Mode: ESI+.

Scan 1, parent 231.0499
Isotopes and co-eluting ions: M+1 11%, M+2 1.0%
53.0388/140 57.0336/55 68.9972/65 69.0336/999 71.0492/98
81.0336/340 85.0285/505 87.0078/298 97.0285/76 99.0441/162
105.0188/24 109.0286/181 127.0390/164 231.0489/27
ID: Composition C9H11O7+; not identified further. (p = 0.99). Retention time: 405 s. Energy setting: 60.
Peak formulas, by exact mass: 231.0489 precursor | 127.0390 C6H7O3+ (loss of C3H4O4) | 109.0286 C6H5O2+ (loss of C3H6O5) | 99.0441 C5H7O2+ (loss of C4H4O5) | 97.0285 C5H5O2+ (loss of C4H6O5) | 87.0078 C3H3O3+ (loss of C6H8O4) | 85.0285 C4H5O2+ (loss of C5H6O5) | 81.0336 C5H5O+ (loss of C4H6O6) | 71.0492 C4H7O+ (loss of C5H4O6) | 69.0336 C4H5O+ (loss of C5H6O6) | 68.9972 C3HO2+ (loss of C6H10O5) | 57.0336 C3H5O+ (loss of C6H6O6) | 53.0388 C4H5+ (loss of C5H6O7)

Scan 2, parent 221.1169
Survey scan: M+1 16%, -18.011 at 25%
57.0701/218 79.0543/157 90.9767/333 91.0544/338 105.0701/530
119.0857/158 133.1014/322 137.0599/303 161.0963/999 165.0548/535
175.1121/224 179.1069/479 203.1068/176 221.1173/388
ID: Composition C13H17O3+; not identified further. (p = 1.00). Retention time: 538 s. Energy setting: 60.
Peak formulas, by exact mass: 221.1173 precursor | 203.1068 C13H15O2+ (loss of H2O) | 179.1069 C11H15O2+ (loss of C2H2O) | 175.1121 C12H15O+ (loss of CH2O2) | 165.0548 C9H9O3+ (loss of C4H8) | 161.0963 C11H13O+ (loss of C2H4O2) | 137.0599 C8H9O2+ (loss of C5H8O) | 133.1014 C10H13+ (loss of C3H4O3) | 119.0857 C9H11+ (loss of C4H6O3) | 105.0701 C8H9+ (loss of C5H8O3) | 91.0544 C7H7+ (loss of C6H10O3) | 79.0543 C6H7+ (loss of C7H10O3) | 57.0701 C4H9+ (loss of C9H8O3)

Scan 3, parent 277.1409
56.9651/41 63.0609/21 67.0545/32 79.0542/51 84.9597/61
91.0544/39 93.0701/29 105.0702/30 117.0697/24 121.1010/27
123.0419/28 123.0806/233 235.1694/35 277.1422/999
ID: Composition C14H22NaO4+; not identified further. Another ion of the same compound would help confirm this. (p = 0.92). Retention time: 471 s. Energy setting: 60.
Peak formulas, by exact mass: 277.1422 precursor | 123.0806 C8H11O+ (loss of C6H11NaO3) | 123.0419 C5H8NaO2+ (loss of C9H14O2) | 121.1010 C9H13+ (loss of C5H9NaO4) | 117.0697 C9H9+ (loss of C5H13NaO4) | 105.0702 C8H9+ (loss of C6H13NaO4) | 93.0701 C7H9+ (loss of C7H13NaO4) | 91.0544 C7H7+ (loss of C7H15NaO4) | 79.0542 C6H7+ (loss of C8H15NaO4) | 67.0545 C5H7+

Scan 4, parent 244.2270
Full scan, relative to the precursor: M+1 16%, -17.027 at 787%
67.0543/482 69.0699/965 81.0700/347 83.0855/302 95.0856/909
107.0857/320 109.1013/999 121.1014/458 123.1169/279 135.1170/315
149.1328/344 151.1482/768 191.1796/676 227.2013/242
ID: Composition C14H30NO2+; not identified further. (p = 1.00). Retention time: 504 s. Energy setting: 60.
Peak formulas, by exact mass: 227.2013 C14H27O2+ (loss of NH3) | 191.1796 C14H23+ (loss of 2 H2O + NH3) | 151.1482 C11H19+ (loss of C3H11NO2) | 149.1328 C11H17+ (loss of C3H13NO2) | 123.1169 C9H15+ (loss of C5H15NO2) | 121.1014 C9H13+ (loss of C5H17NO2) | 109.1013 C8H13+ (loss of C6H17NO2) | 107.0857 C8H11+ (loss of C6H19NO2) | 95.0856 C7H11+ (loss of C7H19NO2) | 83.0855 C6H11+ (loss of C8H19NO2) | 81.0700 C6H9+ (loss of C8H21NO2) | 69.0699 C5H9+ (loss of C9H21NO2) | 67.0543 C5H7+ (loss of C9H23NO2)

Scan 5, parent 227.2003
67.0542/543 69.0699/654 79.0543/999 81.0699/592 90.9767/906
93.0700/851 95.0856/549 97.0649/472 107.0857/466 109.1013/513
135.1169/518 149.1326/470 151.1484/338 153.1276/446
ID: Likely formula C14H26O2 ([M+H]+, ion C14H27O2+). Likely class: Fatty Acyls. (p = 0.91). Retention time: 509 s. Energy setting: 60.
Peak formulas, by exact mass: 153.1276 C10H17O+ (loss of C4H10O) | 151.1484 C11H19+ (loss of C3H8O2) | 149.1326 C11H17+ (loss of C3H10O2) | 109.1013 C8H13+ (loss of C6H14O2) | 107.0857 C8H11+ (loss of C6H16O2) | 97.0649 C6H9O+ (loss of C8H18O) | 95.0856 C7H11+ (loss of C7H16O2) | 93.0700 C7H9+ (loss of C7H18O2) | 81.0699 C6H9+ (loss of C8H18O2) | 79.0543 C6H7+ (loss of C8H20O2) | 69.0699 C5H9+ (loss of C9H18O2) | 67.0542 C5H7+ (loss of C9H20O2)

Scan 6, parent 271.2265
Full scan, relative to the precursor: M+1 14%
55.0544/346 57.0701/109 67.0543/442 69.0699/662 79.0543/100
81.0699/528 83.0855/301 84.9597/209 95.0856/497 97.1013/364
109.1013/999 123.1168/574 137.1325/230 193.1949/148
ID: Composition C16H31O3+; not identified further. (p = 1.00). Retention time: 535 s. Energy setting: 60.
Peak formulas, by exact mass: 193.1949 C14H25+ (loss of C2H6O3) | 137.1325 C10H17+ (loss of C6H14O3) | 123.1168 C9H15+ (loss of C7H16O3) | 109.1013 C8H13+ (loss of C8H18O3) | 97.1013 C7H13+ (loss of C9H18O3) | 95.0856 C7H11+ (loss of C9H20O3) | 83.0855 C6H11+ (loss of C10H20O3) | 81.0699 C6H9+ (loss of C10H22O3) | 79.0543 C6H7+ (loss of C10H24O3) | 69.0699 C5H9+ | 67.0543 C5H7+ | 57.0701 C4H9+ | 55.0544 C4H7+

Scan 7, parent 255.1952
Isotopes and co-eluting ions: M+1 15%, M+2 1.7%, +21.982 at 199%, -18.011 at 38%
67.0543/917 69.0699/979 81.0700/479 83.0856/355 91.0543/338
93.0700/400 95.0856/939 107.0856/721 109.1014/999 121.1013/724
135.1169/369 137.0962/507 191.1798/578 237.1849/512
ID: Composition C15H27O3+; not identified further. (p = 1.00). Retention time: 469 s. Energy setting: 60.
Peak formulas, by exact mass: 237.1849 C15H25O2+ (loss of H2O) | 191.1798 C14H23+ (loss of CH2O2 + H2O) | 137.0962 C9H13O+ (loss of C6H14O2) | 135.1169 C10H15+ (loss of C5H12O3) | 121.1013 C9H13+ (loss of C6H14O3) | 109.1014 C8H13+ (loss of C7H14O3) | 107.0856 C8H11+ (loss of C7H16O3) | 95.0856 C7H11+ (loss of C8H16O3) | 93.0700 C7H9+ (loss of C8H18O3) | 91.0543 C7H7+ (loss of C8H20O3) | 83.0856 C6H11+ (loss of C9H16O3) | 81.0700 C6H9+ (loss of C9H18O3) | 69.0699 C5H9+ (loss of C10H18O3) | 67.0543 C5H7+ (loss of C10H20O3)

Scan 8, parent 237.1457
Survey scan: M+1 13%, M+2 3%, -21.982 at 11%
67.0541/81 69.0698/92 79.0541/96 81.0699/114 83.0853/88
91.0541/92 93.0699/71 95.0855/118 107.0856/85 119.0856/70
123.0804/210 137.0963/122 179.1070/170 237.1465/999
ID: Composition C12H22NaO3+; not identified further. Another ion of the same compound would help confirm this. (p = 0.95). Retention time: 462 s. Energy setting: 60.
Peak formulas, by exact mass: 237.1465 precursor | 137.0963 C9H13O+ (loss of C3H9NaO2) | 123.0804 C8H11O+ (loss of C4H11NaO2) | 119.0856 C9H11+ (loss of C3H11NaO3) | 107.0856 C8H11+ (loss of C4H11NaO3) | 95.0855 C7H11+ (loss of C5H11NaO3) | 93.0699 C7H9+ (loss of C5H13NaO3) | 91.0541 C7H7+ (loss of C5H15NaO3) | 83.0853 C6H11+ (loss of C6H11NaO3) | 81.0699 C6H9+ (loss of C6H13NaO3) | 79.0541 C6H7+ (loss of C6H15NaO3) | 69.0698 C5H9+ (loss of C7H13NaO3) | 67.0541 C5H7+ (loss of C7H15NaO3)

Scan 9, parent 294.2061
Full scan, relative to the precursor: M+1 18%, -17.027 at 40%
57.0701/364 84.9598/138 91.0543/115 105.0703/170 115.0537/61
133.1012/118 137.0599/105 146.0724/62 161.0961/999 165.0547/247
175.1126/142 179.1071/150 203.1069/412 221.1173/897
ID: Composition C17H28NO3+; not identified further. (p = 1.00). Retention time: 539 s. Energy setting: 60.
Peak formulas, by exact mass: 221.1173 C13H17O3+ (loss of C4H11N) | 179.1071 C11H15O2+ (loss of C6H13NO) | 175.1126 C12H15O+ (loss of C5H13NO2) | 165.0547 C9H9O3+ (loss of C8H19N) | 161.0961 C11H13O+ (loss of C6H15NO2) | 137.0599 C8H9O2+ (loss of C9H19NO) | 133.1012 C10H13+ (loss of C7H15NO3) | 115.0537 C9H7+ (loss of C8H21NO3) | 105.0703 C8H9+ (loss of C9H19NO3) | 91.0543 C7H7+ | 57.0701 C4H9+

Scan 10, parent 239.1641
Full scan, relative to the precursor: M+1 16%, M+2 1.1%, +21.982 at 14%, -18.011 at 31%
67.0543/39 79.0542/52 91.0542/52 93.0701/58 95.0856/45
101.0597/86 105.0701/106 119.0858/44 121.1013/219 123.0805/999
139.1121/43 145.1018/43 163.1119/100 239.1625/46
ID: Composition C14H23O3+; not identified further. (p = 0.97). Retention time: 433 s. Energy setting: 60.
Peak formulas, by exact mass: 239.1625 precursor | 163.1119 C11H15O+ (loss of C3H8O2) | 145.1018 C11H13+ (loss of C3H10O3) | 139.1121 C9H15O+ (loss of C5H8O2) | 123.0805 C8H11O+ (loss of C6H12O2) | 121.1013 C9H13+ (loss of C5H10O3) | 119.0858 C9H11+ (loss of C5H12O3) | 105.0701 C8H9+ (loss of C6H14O3) | 101.0597 C5H9O2+ (loss of C9H14O) | 95.0856 C7H11+ (loss of C7H12O3) | 93.0701 C7H9+ (loss of C7H14O3) | 91.0542 C7H7+ (loss of C7H16O3) | 79.0542 C6H7+ (loss of C8H16O3)

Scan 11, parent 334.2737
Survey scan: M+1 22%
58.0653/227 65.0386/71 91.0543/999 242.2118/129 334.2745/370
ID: Likely formula C21H36NO2 ([M]+, ion C21H36NO2+). Likely class: Benzene and substituted derivatives. (p = 0.98). Retention time: 437 s. Energy setting: 60.
Peak formulas, by exact mass: 334.2745 precursor | 242.2118 C14H28NO2+ (loss of C7H8) | 91.0543 C7H7+ | 65.0386 C5H5+ | 58.0653 C3H8N+
Chance of each structure for C21H36NO2 [M]+: 0.20 C[N+](C)(CCCCCCCCCCCC(=O)O)Cc1ccccc1 (in silico) | 0.80 none of these

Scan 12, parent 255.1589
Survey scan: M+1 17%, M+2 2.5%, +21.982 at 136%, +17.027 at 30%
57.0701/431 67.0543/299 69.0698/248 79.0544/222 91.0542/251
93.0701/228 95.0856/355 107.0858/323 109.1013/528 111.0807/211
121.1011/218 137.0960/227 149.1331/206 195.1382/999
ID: Composition C14H23O4+; not identified further. (p = 0.99). Retention time: 472 s. Energy setting: 60.
Peak formulas, by exact mass: 195.1382 C12H19O2+ (loss of C2H4O2) | 149.1331 C11H17+ (loss of C3H6O4) | 137.0960 C9H13O+ (loss of C5H10O3) | 121.1011 C9H13+ (loss of C5H10O4) | 111.0807 C7H11O+ (loss of C7H12O3) | 109.1013 C8H13+ (loss of C6H10O4) | 107.0858 C8H11+ (loss of C6H12O4) | 95.0856 C7H11+ (loss of C7H12O4) | 93.0701 C7H9+ (loss of C7H14O4) | 91.0542 C7H7+ (loss of C7H16O4) | 79.0544 C6H7+ (loss of C8H16O4) | 69.0698 C5H9+ (loss of C9H14O4) | 67.0543 C5H7+ (loss of C9H16O4) | 57.0701 C4H9+ (loss of C10H14O4)

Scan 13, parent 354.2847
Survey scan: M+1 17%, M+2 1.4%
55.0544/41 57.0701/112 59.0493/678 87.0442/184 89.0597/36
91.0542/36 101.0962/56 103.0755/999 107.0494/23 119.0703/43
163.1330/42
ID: Likely formula C17H36O6 ([M+NH4]+, ion C17H40NO6+). Likely class: Organooxygen compounds. (p = 0.95). Retention time: 541 s. Energy setting: 60.
Peak formulas, by exact mass: 163.1330 C8H19O3+ (loss of C9H21NO3) | 119.0703 C5H11O3+ | 103.0755 C5H11O2+ | 101.0962 C6H13O+ | 87.0442 C4H7O2+ | 59.0493 C3H7O+ | 57.0701 C4H9+ | 55.0544 C4H7+
Chance of each structure for C17H36O6 [M+NH4]+: 0.42 CCCCOCCOCCOCOCCOCCOCCCC | 0.58 none of these

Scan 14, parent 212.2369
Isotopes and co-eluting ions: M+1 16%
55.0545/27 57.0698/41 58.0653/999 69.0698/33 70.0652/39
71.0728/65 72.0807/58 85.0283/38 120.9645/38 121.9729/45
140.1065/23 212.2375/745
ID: Composition C14H30N+; not identified further. (p = 1.00). Retention time: 544 s. Energy setting: 60.
Peak formulas, by exact mass: 212.2375 precursor | 72.0807 C4H10N+ (loss of C10H20) | 58.0653 C3H8N+ (loss of C11H22) | 57.0698 C4H9+ (loss of C10H21N)

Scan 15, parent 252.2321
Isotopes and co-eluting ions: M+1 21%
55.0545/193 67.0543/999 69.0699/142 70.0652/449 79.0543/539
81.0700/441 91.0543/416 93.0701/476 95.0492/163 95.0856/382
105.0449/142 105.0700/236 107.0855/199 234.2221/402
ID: Likely formula C16H29NO ([M+H]+, ion C16H30NO+). (p = 0.86). Retention time: 512 s. Energy setting: 60.
Peak formulas, by exact mass: 234.2221 C16H28N+ (loss of H2O) | 107.0855 C8H11+ (loss of C8H19NO) | 105.0700 C8H9+ (loss of C8H21NO) | 95.0856 C7H11+ (loss of C9H19NO) | 95.0492 C6H7O+ (loss of C10H23N) | 93.0701 C7H9+ (loss of C9H21NO) | 91.0543 C7H7+ (loss of C9H23NO) | 81.0700 C6H9+ (loss of C10H21NO) | 79.0543 C6H7+ (loss of C10H23NO) | 70.0652 C4H8N+ (loss of C12H22O) | 69.0699 C5H9+ (loss of C11H21NO) | 67.0543 C5H7+ (loss of C11H23NO) | 55.0545 C4H7+ (loss of C12H23NO)

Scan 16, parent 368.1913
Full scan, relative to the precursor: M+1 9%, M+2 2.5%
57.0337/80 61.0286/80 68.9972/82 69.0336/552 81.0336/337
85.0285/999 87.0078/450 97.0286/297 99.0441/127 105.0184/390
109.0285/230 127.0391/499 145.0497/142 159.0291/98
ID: Likely formula C15H26O9 ([M+NH4]+, ion C15H30NO9+). Likely class: Fatty Acyls. (p = 0.99). Retention time: 404 s. Energy setting: 60.
Peak formulas, by exact mass: 159.0291 C6H7O5+ | 145.0497 C6H9O4+ | 127.0391 C6H7O3+ | 109.0285 C6H5O2+ | 105.0184 C3H5O4+ | 99.0441 C5H7O2+ | 97.0286 C5H5O2+ | 87.0078 C3H3O3+ | 85.0285 C4H5O2+ | 81.0336 C5H5O+ | 69.0336 C4H5O+ | 68.9972 C3HO2+ | 61.0286 C2H5O2+ | 57.0337 C3H5O+
Chance of each structure for C15H26O9 [M+NH4]+: 0.18 CCCCCCOC1OC(COC(=O)CC(=O)O)C(O)C(O)C1O (in silico) | 0.82 none of these

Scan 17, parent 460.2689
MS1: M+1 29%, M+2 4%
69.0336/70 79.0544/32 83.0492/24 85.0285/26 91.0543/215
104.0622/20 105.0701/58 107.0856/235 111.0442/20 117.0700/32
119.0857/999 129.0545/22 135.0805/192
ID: The ion is best explained as C26H38NO6+. Retention time: 527 s. Energy setting: 60.
Peak formulas, by exact mass: 135.0805 C9H11O+ | 119.0857 C9H11+ | 107.0856 C8H11+ | 105.0701 C8H9+ | 91.0543 C7H7+ | 69.0336 C4H5O+

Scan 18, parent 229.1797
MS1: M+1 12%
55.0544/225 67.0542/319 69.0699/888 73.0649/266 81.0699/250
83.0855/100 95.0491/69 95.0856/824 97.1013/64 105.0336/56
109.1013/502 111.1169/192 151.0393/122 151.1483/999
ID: Likely formula C13H24O3 ([M+H]+, ion C13H25O3+). (p = 0.76). Retention time: 463 s. Energy setting: 60.
Peak formulas, by exact mass: 151.1483 C11H19+ (loss of C2H6O3) | 111.1169 C8H15+ (loss of C5H10O3) | 109.1013 C8H13+ (loss of C5H12O3) | 97.1013 C7H13+ (loss of C6H12O3) | 95.0856 C7H11+ (loss of C6H14O3) | 95.0491 C6H7O+ (loss of C7H18O2) | 83.0855 C6H11+ (loss of C7H14O3) | 81.0699 C6H9+ (loss of C7H16O3) | 73.0649 C4H9O+ (loss of C9H16O2) | 69.0699 C5H9+ (loss of C8H16O3) | 67.0542 C5H7+ (loss of C8H18O3) | 55.0544 C4H7+ (loss of C9H18O3)

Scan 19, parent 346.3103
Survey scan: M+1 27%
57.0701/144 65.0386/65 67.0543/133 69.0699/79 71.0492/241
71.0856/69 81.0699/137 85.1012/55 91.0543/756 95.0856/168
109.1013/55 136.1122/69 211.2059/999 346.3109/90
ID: Likely formula C23H40NO ([M]+, ion C23H40NO+). Likely class: Benzene and substituted derivatives. (p = 0.94). Retention time: 539 s. Energy setting: 60.
Peak formulas, by exact mass: 346.3109 precursor | 211.2059 C14H27O+ (loss of C9H13N) | 136.1122 C9H14N+ | 109.1013 C8H13+ | 95.0856 C7H11+ | 91.0543 C7H7+ | 85.1012 C6H13+ | 81.0699 C6H9+ | 71.0856 C5H11+ | 71.0492 C4H7O+ | 69.0699 C5H9+ | 67.0543 C5H7+ | 65.0386 C5H5+ | 57.0701 C4H9+
Chance of each structure for C23H40NO [M]+: 0.17 CCCCCCCCCCC(=O)CCC[N+](C)(C)Cc1ccccc1 (in silico) | 0.83 none of these

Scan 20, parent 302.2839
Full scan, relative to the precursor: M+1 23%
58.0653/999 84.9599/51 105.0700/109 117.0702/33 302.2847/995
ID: Composition C21H36N+; not identified further. (p = 0.99). Retention time: 548 s. Energy setting: 60.
Peak formulas, by exact mass: 302.2847 precursor | 105.0700 C8H9+ (loss of C13H27N) | 58.0653 C3H8N+

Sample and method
Species: Cormus domestica
Acquired on: Thermo Q Exactive Orbitrap
Study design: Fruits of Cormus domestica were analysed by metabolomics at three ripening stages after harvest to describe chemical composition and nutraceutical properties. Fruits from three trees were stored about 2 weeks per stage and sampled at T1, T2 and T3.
Sample: material: fruit; extract: ethanol:water 4:1; time: T1 (harvest ripening stage 1); method: positive mode, data-dependent top5 MS2; chromatography: Reversed phase; ACQUITY UPLC BEH C18 (100 x 2.1mm,1.7um)
Title: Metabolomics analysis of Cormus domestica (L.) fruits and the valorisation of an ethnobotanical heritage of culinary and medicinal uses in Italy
